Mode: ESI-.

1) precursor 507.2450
(59.0138,0.583) C2H3O2-
(61.9882,0.039)
(71.0138,0.527) C3H3O2-
(72.9930,0.024)
(73.0294,0.134) C3H5O2-
(83.0139,0.058) C4H3O2-
(85.0296,0.157) C4H5O2-
(87.0086,0.047) C3H3O3-
(89.0245,0.305) C3H5O3-
(93.0346,0.253) C6H5O-
(95.0139,0.025)
(99.0089,0.054) C4H3O3-
(101.0245,0.343) C4H5O3-
(111.0089,0.024)
(113.0245,0.151) C5H5O3-
(119.0352,0.033)
(125.0247,0.070) C6H5O3-
(131.0352,0.166) C5H7O4-
(143.0356,0.033)
(149.0458,0.118) C5H9O5-
(161.0457,0.142) C6H9O5-
(169.0664,0.039)
(191.0565,0.085) C7H11O6-
(213.0560,0.197) C13H9O3-
(233.0677,0.028)
(315.1816,0.142) C16H27O6-
(447.2235,1.000) C21H35O10- (C2H4O2 lost)
(448.2269,0.069)
ID: Likely formula C21H36O10 ([M+CH3COO]-, ion C23H39O12-). Class: Prenol lipids. (p = 0.95). Collision energy 27.5.

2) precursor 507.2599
(81.0346,0.033)
(95.0504,0.033)
(97.0659,0.102) C6H9O-
(109.0659,0.032)
(123.0817,0.039)
(125.0972,0.257) C8H13O-
(163.1127,0.042) C11H15O-
(175.1127,0.048) C12H15O-
(191.1075,0.051) C12H15O2-
(207.1026,0.053) C12H15O3-
(209.1180,0.229) C12H17O3-
(219.1027,0.047) C13H15O3-
(225.1145,0.030)
(237.1142,0.053) C13H17O4-
(261.1367,0.031)
(263.1296,0.050) C15H19O4-
(327.1986,0.040) C21H27O3-
(345.2068,0.040) C21H29O4-
(371.1839,0.032)
(419.2437,0.061) C24H35O6- (C3H4O3 lost)
(435.2379,0.054)
(445.2229,0.320) C25H33O7- (C2H6O2 lost)
(463.2338,1.000) C25H35O8- (C2H4O lost)
(464.2361,0.107)
(471.2406,0.035)
(489.2494,0.459) C27H37O8- (H2O lost)
(490.2537,0.062)
(507.2589,0.139) C27H39O9- (precursor)
ID: Likely formula C27H40O9 ([M-H]-, ion C27H39O9-). (p = 0.95). Collision energy 27.5.

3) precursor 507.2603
(59.0136,0.044) C2H3O2-
(70.9155,0.037)
(81.0347,0.046) C5H5O-
(83.0503,0.042) C5H7O-
(97.0659,0.074) C6H9O-
(109.0660,0.083) C7H9O-
(123.0817,0.036)
(125.0974,0.296) C8H13O-
(163.1136,0.042) C11H15O-
(175.1129,0.054) C12H15O-
(187.0974,0.052) C9H15O4-
(191.1077,0.070) C12H15O2-
(207.1030,0.058) C12H15O3-
(209.1184,0.265) C12H17O3-
(219.1019,0.058)
(237.1133,0.061) C13H17O4-
(263.1288,0.070) C15H19O4-
(327.1944,0.036)
(345.2081,0.047) C21H29O4-
(419.2452,0.048) C24H35O6- (C3H4O3 lost)
(435.2370,0.054)
(445.2226,0.358)
(463.2337,1.000) C25H35O8- (C2H4O lost)
(464.2377,0.116)
(471.2388,0.083) C27H35O7- (2 H2O lost)
(489.2496,0.481) C27H37O8- (H2O lost)
(490.2555,0.037)
(507.2569,0.142) C27H39O9- (precursor)
ID: Likely formula C27H40O9 ([M-H]-, ion C27H39O9-). (p = 0.95). Collision energy 27.5.

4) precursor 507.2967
(69.0100,0.078)
(69.0141,0.021)
(78.9592,0.033)
(133.0298,0.274) C8H5O2-
(134.0379,0.067)
(135.0455,0.184) C8H7O2-
(137.0248,0.048) C7H5O3-
(152.9962,0.038)
(161.0247,1.000) C9H5O3-
(162.0280,0.030)
(179.0353,0.042) C9H7O4-
(271.2272,0.090)
(279.2334,0.135) C18H31O2-
(281.2482,0.064)
(282.2519,0.144)
(347.2600,0.064) C22H35O3-
(415.2495,0.495) C25H35O5- (C3H8O3 lost)
(415.3054,0.026)
(416.2525,0.061)
(433.2597,0.168) C25H37O6- (C3H6O2 lost)
(434.2640,0.023)
(507.2966,0.934) C28H43O8- (precursor)
ID: The ion is C28H43O8-. (p = 1.00). Collision energy 27.5.

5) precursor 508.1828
(59.0138,0.132) C2H3O2-
(71.0139,0.097) C3H3O2-
(73.0296,0.039)
(85.0296,0.048) C4H5O2-
(89.0246,0.079) C3H5O3-
(96.0458,0.029)
(101.0244,0.058) C4H5O3-
(113.0246,0.075) C5H5O3-
(117.0347,0.100) C8H5O-
(119.0354,0.030)
(119.0505,0.067) C8H7O-
(121.0297,1.000) C7H5O2-
(122.0332,0.022)
(145.0297,0.505) C9H5O2-
(146.0332,0.028)
(161.0247,0.022)
(163.0405,0.048) C9H7O3-
(182.0454,0.041) C8H8NO4-
(326.1241,0.111)
(344.1351,0.331) C15H22NO8-
(386.1459,0.246) C17H24NO9-
(490.1725,0.140) C24H28NO10- (H2O lost)
(508.1804,0.050) C24H30NO11- (precursor)
ID: Best ion formula, uncertain: C24H30NO11-. (p = 0.68). Collision energy 27.5.

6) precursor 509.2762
(59.0137,0.056) C2H3O2-
(69.0239,0.055)
(69.0281,0.085)
(81.0346,0.066) C5H5O-
(83.0503,0.120) C5H7O-
(93.0347,0.051) C6H5O-
(97.0296,0.052) C5H5O2-
(109.0661,0.172) C7H9O-
(111.0455,0.120) C6H7O2-
(125.0972,0.077) C8H13O-
(163.1129,0.148) C11H15O-
(171.1028,0.311) C9H15O3-
(185.1182,0.107) C10H17O3-
(207.1028,0.454) C12H15O3-
(209.1184,1.000) C12H17O3-
(210.1216,0.049)
(223.1339,0.055) C13H19O3-
(225.1134,0.217) C12H17O4-
(227.1280,0.106)
(263.1284,0.073)
(281.1408,0.067) C15H21O5-
(299.1499,0.070) C15H23O6-
(337.1663,0.047) C18H25O6-
(399.2164,0.069)
(465.2484,0.057)
(473.2543,0.160) C27H37O7- (2 H2O lost)
(491.2659,0.213) C27H39O8- (H2O lost)
(509.2761,0.557) C27H41O9- (precursor)
ID: Likely formula C27H42O9 ([M-H]-, ion C27H41O9-). (p = 0.98). Collision energy 27.5.

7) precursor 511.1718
(59.0140,0.063) C2H3O2-
(71.0139,0.042) C3H3O2-
(72.0092,0.042) C2H2NO2-
(93.0346,0.149) C6H5O-
(100.0042,0.171) C3H2NO3-
(116.0508,0.116) C8H6N-
(117.0350,0.053) C8H5O-
(119.0504,0.816) C8H7O-
(130.0664,0.157) C9H8N-
(142.0663,0.220) C10H8N-
(145.0297,0.405) C9H5O2-
(146.0612,0.103) C9H8NO-
(147.0458,0.067) C9H7O2-
(157.0772,0.504) C10H9N2-
(159.0927,0.118) C10H11N2-
(162.0561,0.071) C9H8NO2-
(174.0562,0.120) C10H8NO2-
(176.0719,0.091) C10H10NO2-
(181.0777,0.048) C12H9N2-
(186.0562,0.135) C11H8NO2-
(199.0881,0.068) C12H11N2O-
(229.0619,0.955) C12H9N2O3-
(230.0657,0.047)
(277.1347,0.066) C18H17N2O-
(305.1296,0.487) C19H17N2O2-
(349.1197,1.000) C20H17N2O4-
(350.1220,0.094)
(511.1711,0.049) C26H27N2O9- (precursor)
ID: Likely formula C26H28N2O9 ([M-H]-, ion C26H27N2O9-). (p = 0.99). Collision energy 27.5.
Chance of each structure for C26H28N2O9 [M-H]-: O=C(C=Cc1ccc(OC2OC(CO)C(O)C(O)C2O)cc1)NC(Cc1c[nH]c2ccccc12)C(=O)O (in silico): 12%; not listed: 88%

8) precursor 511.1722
(59.0138,0.068) C2H3O2-
(71.0136,0.034)
(72.0092,0.083) C2H2NO2-
(93.0347,0.052) C6H5O-
(100.0042,0.532) C3H2NO3-
(116.0508,0.098) C8H6N-
(117.0349,0.095) C8H5O-
(119.0503,0.912) C8H7O-
(120.0537,0.032)
(130.0664,0.096) C9H8N-
(142.0663,0.519) C10H8N-
(145.0296,0.614) C9H5O2-
(146.0333,0.020)
(146.0609,0.045) C9H8NO-
(147.0454,0.039)
(157.0773,0.133) C10H9N2-
(159.0930,0.078) C10H11N2-
(174.0559,0.034)
(176.0714,0.028)
(185.0726,0.033)
(186.0563,0.309) C11H8NO2-
(203.0821,0.029)
(229.0619,0.939) C12H9N2O3-
(230.0647,0.038)
(305.1302,0.071) C19H17N2O2-
(349.1195,1.000) C20H17N2O4-
(350.1232,0.089)
(511.1721,0.733) C26H27N2O9- (precursor)
ID: Likely formula C26H28N2O9 ([M-H]-, ion C26H27N2O9-). (p = 0.99). Collision energy 27.5.
Chance of each structure for C26H28N2O9 [M-H]-: O=C(C=Cc1ccc(OC2OC(CO)C(O)C(O)C2O)cc1)NC(Cc1c[nH]c2ccccc12)C(=O)O (in silico): 12%; not listed: 88%

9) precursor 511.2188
(57.0345,0.048) C3H5O-
(59.0138,0.037) C2H3O2-
(69.0346,0.065) C4H5O-
(71.0137,0.024) C3H3O2-
(71.0503,0.043) C4H7O-
(83.0501,0.019)
(95.0503,0.066) C6H7O-
(97.0660,0.130) C6H9O-
(109.0660,0.015)
(123.0818,0.158) C8H11O-
(125.0974,0.057) C8H13O-
(133.0660,0.047) C9H9O-
(151.0766,0.139) C9H11O2-
(151.1129,0.025) C10H15O-
(153.1287,0.017)
(161.0969,0.034) C11H13O-
(169.0872,0.337) C9H13O3-
(179.1080,0.083) C11H15O2-
(195.0667,0.021) C10H11O4-
(197.1184,0.480) C11H17O3-
(198.1221,0.021)
(211.1345,0.031) C12H19O3-
(213.0766,0.053) C10H13O5-
(241.1084,0.075) C12H17O5-
(287.1148,0.053) C13H19O7-
(315.1452,0.092) C15H23O7-
(467.2289,0.046) C24H35O9- (CO2 lost)
(511.2186,1.000) C25H35O11- (precursor)
ID: Likely formula C25H36O11 ([M-H]-, ion C25H35O11-). (p = 0.99). Collision energy 27.5.

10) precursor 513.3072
(57.0345,0.283) C3H5O-
(59.0138,0.103) C2H3O2-
(69.0347,0.032)
(85.0294,0.041) C4H5O2-
(87.0452,0.096) C4H7O2-
(89.0247,0.028)
(113.0609,0.039)
(120.0581,0.029)
(135.0818,0.136) C9H11O-
(137.0970,0.029)
(150.0690,0.030)
(153.0921,0.034)
(155.0713,0.025)
(173.0819,1.000) C8H13O4-
(174.0854,0.022)
(185.0820,0.024)
(203.0927,0.073) C9H15O5-
(321.2078,0.020)
(339.2179,0.112) C19H31O5-
(351.2170,0.031)
(495.2953,0.049)
(513.3080,0.988) C27H45O9- (precursor)
ID: Likely formula C27H46O9 ([M-H]-, ion C27H45O9-). (p = 0.99). Collision energy 27.5.

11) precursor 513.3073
(57.0345,0.219) C3H5O-
(59.0139,0.115) C2H3O2-
(61.9883,0.031)
(69.0344,0.025)
(71.0138,0.032) C3H3O2-
(73.0294,0.020)
(85.0296,0.048) C4H5O2-
(87.0452,0.077) C4H7O2-
(89.0243,0.034) C3H5O3-
(101.0244,0.035) C4H5O3-
(113.0246,0.025)
(113.0610,0.030)
(120.0580,0.025)
(123.0818,0.033) C8H11O-
(135.0817,0.111) C9H11O-
(137.0607,0.017)
(137.0973,0.020)
(151.0770,0.033) C9H11O2-
(153.0924,0.027)
(155.0714,0.022)
(173.0820,0.775) C8H13O4-
(174.0855,0.022)
(203.0926,0.052) C9H15O5-
(321.2086,0.018)
(339.2176,0.059) C19H31O5-
(477.2871,0.020)
(495.2975,0.087) C27H43O8- (H2O lost)
(513.3079,1.000) C27H45O9- (precursor)
ID: Likely formula C27H46O9 ([M-H]-, ion C27H45O9-). (p = 0.99). Collision energy 27.5.

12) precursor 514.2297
(59.0138,0.940) C2H3O2-
(61.9884,1.000)
(71.0139,0.712) C3H3O2-
(72.9927,0.099) C2HO3-
(73.0295,0.154) C3H5O2-
(85.0296,0.210) C4H5O2-
(89.0245,0.620) C3H5O3-
(93.0344,0.107) C6H5O-
(101.0244,0.325) C4H5O3-
(112.9854,0.120)
(113.0243,0.190) C5H5O3-
(119.0349,0.344) C4H7O4-
(191.0561,0.331) C7H11O6-
(207.1028,0.354) C12H15O3-
(215.0745,0.103) C16H9N-•
(471.2220,0.520)
ID: Best ion formula, uncertain: C24H36NO11-. (p = 0.85). Collision energy 27.5.

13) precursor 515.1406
(59.0137,0.030)
(61.9882,0.027)
(71.0138,0.023)
(85.0296,0.107) C4H5O2-
(87.0088,0.039)
(93.0347,0.100) C6H5O-
(109.0295,0.023)
(111.0451,0.021)
(127.0400,0.025)
(132.0219,0.022)
(133.0298,0.071) C8H5O2-
(135.0455,0.124) C8H7O2-
(160.0163,0.034)
(161.0246,0.449) C9H5O3-
(173.0456,0.037)
(179.0350,0.062) C9H7O4-
(191.0563,1.000) C7H11O6-
(192.0598,0.028)
(323.0774,0.420) C15H15O8-
(324.0806,0.020)
(341.0890,0.027)
(353.0878,0.051) C16H17O9-
(515.1413,0.193) C22H27O14- (precursor)
ID: The ion is C22H27O14-. (p = 1.00). Collision energy 27.5.

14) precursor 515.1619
(59.0139,0.143) C2H3O2-
(72.9931,0.262) C2HO3-
(83.0503,0.035)
(85.0660,0.031)
(96.9602,0.046)
(96.9697,0.042)
(99.0452,0.049) C5H7O2-
(101.0250,0.028)
(111.0452,0.290) C6H7O2-
(129.0559,0.263) C6H9O3-
(135.0455,0.031)
(155.0352,0.875) C7H7O4-
(173.0457,1.000) C7H9O5-
(179.0354,0.024)
(191.0574,0.023)
(195.0284,0.031)
ID: Best ion formula, uncertain: C19H31O16-. (p = 0.81). Collision energy 27.5.

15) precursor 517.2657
(59.0139,1.000) C2H3O2-
(61.9884,0.099)
(71.0139,0.054) C3H3O2-
(73.0296,0.023)
(101.0245,0.042) C4H5O3-
(113.0246,0.030)
(115.9214,0.020)
ID: The ion is C25H41O11-. (p = 0.96). Collision energy 27.5.

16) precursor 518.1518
(59.0139,0.122) C2H3O2-
(71.0139,0.147) C3H3O2-
(73.0295,0.026)
(85.0295,0.040) C4H5O2-
(87.0088,0.024)
(89.0245,0.061) C3H5O3-
(101.0244,0.088) C4H5O3-
(106.0664,1.000) C7H8N-
(107.0697,0.031)
(113.0245,0.083) C5H5O3-
(119.0350,0.023)
(131.0352,0.028)
(150.0562,0.887) C8H8NO2-
(151.0591,0.027)
(161.0457,0.049) C6H9O5-
(164.0719,0.069) C9H10NO2-
(179.0565,0.022)
(192.0669,0.095) C10H10NO3-
(194.0458,0.163) C9H8NO4-
(221.0666,0.036)
(236.0556,0.029)
(252.0887,0.024)
(296.0774,0.053) C13H14NO7-
(354.1192,0.101) C16H20NO8-
(356.0990,0.067) C15H18NO9-
(398.1092,0.107) C17H20NO10-
(500.1424,0.037)
(518.1515,0.317) C21H28NO14- (precursor)
ID: Likely formula C21H29NO14 ([M-H]-, ion C21H28NO14-). (p = 0.97). Collision energy 27.5.

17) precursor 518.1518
(106.0661,0.020)
(120.0456,0.054) C7H6NO-
(122.0614,0.063) C7H8NO-
(150.0561,1.000) C8H8NO2-
(151.0597,0.032)
(194.0458,0.740) C9H8NO4-
(195.0490,0.025)
(208.0615,0.056) C10H10NO4-
(236.0564,0.058) C11H10NO5-
(296.0768,0.026)
(356.0995,0.038)
(398.1093,0.162) C17H20NO10-
(518.1514,0.040) C21H28NO14- (precursor)
ID: Likely formula C21H29NO14 ([M-H]-, ion C21H28NO14-). (p = 0.98). Collision energy 27.5.

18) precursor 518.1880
(59.0138,0.412) C2H3O2-
(61.9883,1.000)
(71.0139,0.083) C3H3O2-
(73.0295,0.099) C3H5O2-
(83.0137,0.026)
(89.0245,0.027)
(101.0243,0.114) C4H5O3-
(113.0246,0.071) C5H5O3-
(119.0349,0.026)
(143.0353,0.023)
(149.0455,0.022)
(161.0458,0.052) C6H9O5-
ID: Best ion formula, uncertain: C22H32NO13-. (p = 0.83). Collision energy 27.5.

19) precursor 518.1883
(57.0345,0.023)
(59.0138,0.463) C2H3O2-
(61.9883,1.000)
(71.0139,0.073) C3H3O2-
(73.0296,0.021)
(101.0248,0.025)
(203.0563,0.045) C8H11O6-
(207.1390,0.148) C13H19O2-
ID: Best ion formula, uncertain: C22H32NO13-. (p = 0.83). Collision energy 27.5.

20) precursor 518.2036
(59.0139,0.152) C2H3O2-
(61.9883,0.036)
(71.0139,0.170) C3H3O2-
(73.0295,0.041) C3H5O2-
(85.0295,0.095) C4H5O2-
(89.0245,0.068) C3H5O3-
(101.0244,0.089) C4H5O3-
(113.0246,0.134) C5H5O3-
(117.0348,0.250) C8H5O-
(119.0504,0.635) C8H7O-
(121.0300,0.030)
(131.0502,0.024)
(133.0660,0.100) C9H9O-
(145.0297,0.900) C9H5O2-
(146.0330,0.040)
(147.0455,0.038) C9H7O2-
(159.0446,0.028)
(161.0609,0.188) C10H9O2-
(163.0403,0.571) C9H7O3-
(177.0559,0.117) C10H9O3-
(187.0406,0.087) C11H7O3-
(194.1196,0.025)
(205.0504,0.189) C11H9O4-
(235.0616,0.026)
(354.1565,0.035)
(372.1667,0.943) C17H26NO8-
(373.1703,0.074)
(518.2037,1.000) C26H32NO10- (precursor)
ID: The ion is C26H32NO10-. (p = 0.98). Collision energy 27.5.

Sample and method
Organism listed for the study: Lygodium japonicum
Instrument: Q Exactive
Project: Reference metabolome of Lygodium japonicum, several tissues, redundant spectra removed
